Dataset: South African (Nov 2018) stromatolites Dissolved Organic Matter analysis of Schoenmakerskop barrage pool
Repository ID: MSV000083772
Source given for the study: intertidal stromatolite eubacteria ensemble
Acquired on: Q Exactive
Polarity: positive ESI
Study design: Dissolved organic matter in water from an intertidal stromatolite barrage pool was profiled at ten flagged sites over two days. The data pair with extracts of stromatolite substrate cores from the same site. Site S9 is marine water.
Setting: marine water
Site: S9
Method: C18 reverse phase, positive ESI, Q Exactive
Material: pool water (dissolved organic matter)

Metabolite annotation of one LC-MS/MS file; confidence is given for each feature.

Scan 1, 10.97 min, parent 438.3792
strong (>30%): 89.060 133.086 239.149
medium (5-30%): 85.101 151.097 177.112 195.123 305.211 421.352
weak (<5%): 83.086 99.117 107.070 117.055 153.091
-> Likely formula C23H48O6 ([M+NH4]+, ion C23H52NO6+). Class: Organooxygen compounds.
Chance of each structure for C23H48O6 [M+NH4]+: 2-[2-[2-[2-(2-tridecoxyethoxy)ethoxy]ethoxy]ethoxy]ethanol, CCCCCCCCCCCCCOCCOCCOCCOCCOCCO, p=0.30 | none of these, p=0.70
Peak assignments: 85.101 C6H13+ | 151.097 C6H15O4+ | 195.123 C8H19O5+ | 239.149 C10H23O6+ (C13H29N lost) | 421.352 C23H49O6+ (NH3 lost)

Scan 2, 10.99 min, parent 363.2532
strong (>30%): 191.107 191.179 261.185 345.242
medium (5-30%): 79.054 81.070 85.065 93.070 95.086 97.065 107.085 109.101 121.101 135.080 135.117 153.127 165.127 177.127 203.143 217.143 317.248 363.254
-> Composition C22H35O4+; not identified further.
Peak assignments: 79.054 C6H7+ | 81.070 C6H9+ | 85.065 C5H9O+ | 93.070 C7H9+ | 95.086 C7H11+ | 97.065 C6H9O+ | 107.085 C8H11+ | 109.101 C8H13+ | 121.101 C9H13+ | 135.080 C9H11O+ | 135.117 C10H15+ | 153.127 C10H17O+ | 165.127 C11H17O+ (C11H18O3 lost) | 177.127 C12H17O+ (C10H18O3 lost) | 191.107 C12H15O2+ (C10H20O2 lost) | 191.179 C14H23+ (C8H12O4 lost) | 203.143 C14H19O+ (C8H16O3 lost) | 217.143 C11H21O4+ (C11H14 lost) | 261.185 C17H25O2+ (C5H10O2 lost) | 317.248 C21H33O2+ (CH2O2 lost) | 345.242 C22H33O3+ (H2O lost) | 363.254 C22H35O4+ precursor

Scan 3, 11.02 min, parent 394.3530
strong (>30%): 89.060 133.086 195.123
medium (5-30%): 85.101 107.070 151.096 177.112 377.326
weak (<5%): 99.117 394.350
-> Likely formula C21H44O5 ([M+NH4]+, ion C21H48NO5+). Class: Organooxygen compounds.
Chance of each structure for C21H44O5 [M+NH4]+: 2-[2-[2-(2-tridecoxyethoxy)ethoxy]ethoxy]ethanol, CCCCCCCCCCCCCOCCOCCOCCOCCO, p=0.13 | 2-[2-[2-(2-tridecan-7-yloxyethoxy)ethoxy]ethoxy]ethanol, CCCCCCC(CCCCCC)OCCOCCOCCOCCO, p=0.06 | CCCCCCCCCCCC(C)OCCOCCOCCOCCO (in silico), p=0.04 | none of these, p=0.77
Peak assignments: 85.101 C6H13+ | 107.070 C4H11O3+ | 151.096 C6H15O4+ | 195.123 C8H19O5+ (C13H29N lost) | 377.326 C21H45O5+ (NH3 lost) | 394.350 C21H48NO5+ precursor

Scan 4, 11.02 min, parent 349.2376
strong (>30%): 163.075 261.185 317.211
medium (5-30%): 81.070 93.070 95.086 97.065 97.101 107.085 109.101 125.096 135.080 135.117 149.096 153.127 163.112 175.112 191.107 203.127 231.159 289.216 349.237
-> Likely formula C21H32O4 ([M+H]+, ion C21H33O4+).
Peak assignments: 81.070 C6H9+ | 93.070 C7H9+ | 95.086 C7H11+ | 97.065 C6H9O+ | 97.101 C7H13+ | 107.085 C8H11+ | 109.101 C8H13+ | 125.096 C8H13O+ | 135.080 C9H11O+ | 135.117 C10H15+ | 149.096 C10H13O+ | 153.127 C10H17O+ (C11H16O3 lost) | 163.075 C10H11O2+ (C11H22O2 lost) | 163.112 C11H15O+ (C10H18O3 lost) | 175.112 C12H15O+ (C9H18O3 lost) | 191.107 C12H15O2+ (C9H18O2 lost) | 203.127 C10H19O4+ (C11H14 lost) | 231.159 C12H23O4+ (C9H10 lost) | 261.185 C17H25O2+ (C4H8O2 lost) | 289.216 C19H29O2+ (C2H4O2 lost) | 317.211 C20H29O3+ (CH4O lost) | 349.237 C21H33O4+ precursor

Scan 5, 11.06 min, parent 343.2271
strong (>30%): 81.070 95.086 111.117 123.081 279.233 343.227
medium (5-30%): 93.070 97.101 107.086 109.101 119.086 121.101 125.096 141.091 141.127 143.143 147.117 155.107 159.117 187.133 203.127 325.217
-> Composition C22H31O3+; not identified further.
Peak assignments: 81.070 C6H9+ | 93.070 C7H9+ | 95.086 C7H11+ | 97.101 C7H13+ | 107.086 C8H11+ | 109.101 C8H13+ | 111.117 C8H15+ | 119.086 C9H11+ | 121.101 C9H13+ | 123.081 C8H11O+ | 125.096 C8H13O+ | 141.091 C8H13O2+ | 141.127 C9H17O+ | 143.143 C9H19O+ | 147.117 C11H15+ (C11H16O3 lost) | 155.107 C9H15O2+ (C13H16O lost) | 159.117 C12H15+ (C10H16O3 lost) | 187.133 C10H19O3+ (C12H12 lost) | 325.217 C22H29O2+ (H2O lost) | 343.227 C22H31O3+ precursor

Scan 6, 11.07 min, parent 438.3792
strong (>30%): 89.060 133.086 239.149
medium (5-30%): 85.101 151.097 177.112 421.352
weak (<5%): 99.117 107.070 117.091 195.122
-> Likely formula C23H48O6 ([M+NH4]+, ion C23H52NO6+). Class: Organooxygen compounds.
Chance of each structure for C23H48O6 [M+NH4]+: 2-[2-[2-[2-(2-tridecoxyethoxy)ethoxy]ethoxy]ethoxy]ethanol, CCCCCCCCCCCCCOCCOCCOCCOCCOCCO, p=0.30 | none of these, p=0.70
Peak assignments: 85.101 C6H13+ | 117.091 C6H13O2+ | 151.097 C6H15O4+ | 195.122 C8H19O5+ | 239.149 C10H23O6+ (C13H29N lost) | 421.352 C23H49O6+ (NH3 lost)

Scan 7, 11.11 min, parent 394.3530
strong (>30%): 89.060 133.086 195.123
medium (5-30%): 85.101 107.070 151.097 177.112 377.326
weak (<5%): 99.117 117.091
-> Likely formula C21H44O5 ([M+NH4]+, ion C21H48NO5+). Class: Organooxygen compounds.
Chance of each structure for C21H44O5 [M+NH4]+: 2-[2-[2-(2-tridecoxyethoxy)ethoxy]ethoxy]ethanol, CCCCCCCCCCCCCOCCOCCOCCOCCO, p=0.13 | 2-[2-[2-(2-tridecan-7-yloxyethoxy)ethoxy]ethoxy]ethanol, CCCCCCC(CCCCCC)OCCOCCOCCOCCO, p=0.06 | CCCCCCCCCCCC(C)OCCOCCOCCOCCO (in silico), p=0.04 | none of these, p=0.77
Peak assignments: 85.101 C6H13+ | 107.070 C4H11O3+ | 151.097 C6H15O4+ | 195.123 C8H19O5+ (C13H29N lost) | 377.326 C21H45O5+ (NH3 lost)

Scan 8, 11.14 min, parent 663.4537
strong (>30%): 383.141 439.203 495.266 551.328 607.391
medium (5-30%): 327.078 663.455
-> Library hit: Tris(2,4-di-tert-butylphenyl)phosphate; C42H63O4P; [M+H]+; CC(C)(C)c1ccc(OP(=O)(Oc2ccc(C(C)(C)C)cc2C(C)(C)C)Oc2ccc(C(C)(C)C)cc2C(C)(C)C)c(C(C)(C)C)c1. Class: Organic phosphoric acids and derivatives.
Peak assignments: 383.141 C22H24O4P+ | 439.203 C26H32O4P+ | 495.266 C30H40O4P+ (C12H24 lost) | 551.328 C34H48O4P+ (C8H16 lost) | 607.391 C38H56O4P+ (C4H8 lost) | 663.455 C42H64O4P+ precursor

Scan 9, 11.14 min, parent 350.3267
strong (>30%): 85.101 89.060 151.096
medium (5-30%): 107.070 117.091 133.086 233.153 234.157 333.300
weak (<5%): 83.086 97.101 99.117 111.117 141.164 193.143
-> Likely formula C19H40O4 ([M+NH4]+, ion C19H44NO4+). Class: Organooxygen compounds.
Chance of each structure for C19H40O4 [M+NH4]+: 2-[2-(2-tridecoxyethoxy)ethoxy]ethanol, CCCCCCCCCCCCCOCCOCCOCCO, p=0.46 | 2-[2-[2-(11-methyldodecoxy)ethoxy]ethoxy]ethanol, CC(C)CCCCCCCCCCOCCOCCOCCO, p=0.05 | CCCCCCCCCCCCOCCCOCCOCCO (in silico), p=0.03 | none of these, p=0.46
Peak assignments: 85.101 C6H13+ | 107.070 C4H11O3+ | 117.091 C6H13O2+ | 151.096 C6H15O4+ (C13H29N lost) | 333.300 C19H41O4+ (NH3 lost)

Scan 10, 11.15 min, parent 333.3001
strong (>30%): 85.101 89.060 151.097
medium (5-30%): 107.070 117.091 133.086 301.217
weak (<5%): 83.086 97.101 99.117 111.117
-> Composition C19H41O4+; not identified further. Class: Organooxygen compounds.
Peak assignments: 85.101 C6H13+ | 107.070 C4H11O3+ | 117.091 C6H13O2+ | 151.097 C6H15O4+ (C13H26 lost)

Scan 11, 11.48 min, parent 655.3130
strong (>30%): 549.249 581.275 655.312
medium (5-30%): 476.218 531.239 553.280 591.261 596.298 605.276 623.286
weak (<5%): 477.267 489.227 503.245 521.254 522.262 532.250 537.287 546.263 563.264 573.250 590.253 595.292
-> Likely formula C37H42N4O7 ([M+H]+, ion C37H43N4O7+). Class: Tetrapyrroles and derivatives.
Chance of each structure for C37H42N4O7 [M+H]+: C=Cc1c2[nH]c(c1C)C=C1NC(=C(C(=O)C(=O)OC)c3[nH]c(c(C)c3C(=O)OC)C=c3[nH]c(c(C)c3CC)=C2)C(CCC(=O)OC)C1C, p=0.13 | C=Cc1c(C)c2cc3[nH]c(cc4nc(c(CC(=O)OC)c5nc(cc1[nH]2)C(C)=C5C(=O)OC)C(CCC(=O)OC)C4C)c(C)c3CCO, p=0.08 | none of these, p=0.79
Peak assignments: 476.218 C27H30N3O5+ (C10H13NO2 lost) | 503.245 C32H31N4O2+ (C5H12O5 lost) | 531.239 C32H35O7+ (C5H8N4 lost) | 549.249 C33H33N4O4+ (C4H10O3 lost) | 553.280 C33H37N4O4+ (C4H6O3 lost) | 563.264 C34H35N4O4+ (C3H8O3 lost) | 581.275 C34H37N4O5+ (C3H6O2 lost) | 596.298 C35H40N4O5+• | 605.276 C36H37N4O5+ (CH6O2 lost) | 623.286 C36H39N4O6+ (CH4O lost) | 655.312 C37H43N4O7+ precursor

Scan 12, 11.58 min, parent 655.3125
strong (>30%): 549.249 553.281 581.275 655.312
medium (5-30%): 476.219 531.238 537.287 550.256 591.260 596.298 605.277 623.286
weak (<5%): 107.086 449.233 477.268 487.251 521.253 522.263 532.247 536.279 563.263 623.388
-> Likely formula C37H42N4O7 ([M+H]+, ion C37H43N4O7+). Class: Tetrapyrroles and derivatives.
Chance of each structure for C37H42N4O7 [M+H]+: C=Cc1c2[nH]c(c1C)C=C1NC(=C(C(=O)C(=O)OC)c3[nH]c(c(C)c3C(=O)OC)C=c3[nH]c(c(C)c3CC)=C2)C(CCC(=O)OC)C1C, p=0.13 | C=Cc1c(C)c2cc3[nH]c(cc4nc(c(CC(=O)OC)c5nc(cc1[nH]2)C(C)=C5C(=O)OC)C(CCC(=O)OC)C4C)c(C)c3CCO, p=0.08 | none of these, p=0.79
Peak assignments: 476.219 C27H30N3O5+ (C10H13NO2 lost) | 531.238 C32H35O7+ (C5H8N4 lost) | 536.279 C35H38NO4+ (C2H5N3O3 lost) | 549.249 C33H33N4O4+ (C4H10O3 lost) | 550.256 C30H36N3O7+ (C7H7N lost) | 553.281 C33H37N4O4+ (C4H6O3 lost) | 581.275 C34H37N4O5+ (C3H6O2 lost) | 591.260 C35H35N4O5+ (C2H8O2 lost) | 596.298 C35H40N4O5+• | 605.277 C36H37N4O5+ (CH6O2 lost) | 623.286 C36H39N4O6+ (CH4O lost) | 655.312 C37H43N4O7+ precursor
